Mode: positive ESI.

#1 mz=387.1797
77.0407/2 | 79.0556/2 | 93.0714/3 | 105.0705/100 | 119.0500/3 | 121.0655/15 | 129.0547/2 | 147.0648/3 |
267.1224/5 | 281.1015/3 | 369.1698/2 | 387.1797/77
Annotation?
Main product ions: 267.1224 C14H19O5+, 121.0655 C8H9O+, 105.0705 C8H9+. Ion C22H27O6+, likely [M+H]+ of C22H26O6; structure open. tR 38 s.
Chance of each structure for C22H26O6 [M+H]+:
Cc1ccc(C2OC3COC(c4ccc(C)cc4)OC3C(C(O)CO)O2)cc1 0.51
Cc1ccc(C2OCC(C3OC(c4ccc(C)cc4)OC3C(O)CO)O2)cc1 0.05
Cc1ccc(C2OCC(C(O)C(O)C3COC(c4ccc(C)cc4)O3)O2)cc1 0.04
none of these 0.40

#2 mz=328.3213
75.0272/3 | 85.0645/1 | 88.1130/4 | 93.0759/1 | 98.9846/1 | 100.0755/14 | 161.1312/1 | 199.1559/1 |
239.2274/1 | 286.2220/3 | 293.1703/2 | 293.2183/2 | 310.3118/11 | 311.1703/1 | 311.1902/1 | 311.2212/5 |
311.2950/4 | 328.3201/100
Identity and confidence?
Composition C20H42NO2+; not identified further. tR 144 s.

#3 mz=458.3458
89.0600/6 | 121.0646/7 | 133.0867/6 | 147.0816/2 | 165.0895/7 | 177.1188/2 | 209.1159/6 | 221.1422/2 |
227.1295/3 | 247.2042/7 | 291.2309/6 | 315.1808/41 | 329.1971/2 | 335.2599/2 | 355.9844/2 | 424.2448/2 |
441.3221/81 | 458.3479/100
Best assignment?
Ion C25H48NO6+, likely [M+NH4]+ of C25H44O6; structure open. Class: Benzene and substituted derivatives. tR 95 s.
Chance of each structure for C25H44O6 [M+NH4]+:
CCCCCCC(C)(C)c1ccc(OCCOCCOCCOCCOCCO)cc1 0.50
CCCCCCCCCc1ccc(OCCOCCOCCOCCOCCO)cc1 0.06
CCC(C)CCC(CC)c1ccc(OCCOCCOCCOCCOCCO)cc1 0.04
CCCCCC(C)(CC)c1ccc(OCCOCCOCCOCCOCCO)cc1 0.04
none of these 0.36

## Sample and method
Method: reversed phase LC-QTOF
Material: lipid standards
Run type: standard
Study: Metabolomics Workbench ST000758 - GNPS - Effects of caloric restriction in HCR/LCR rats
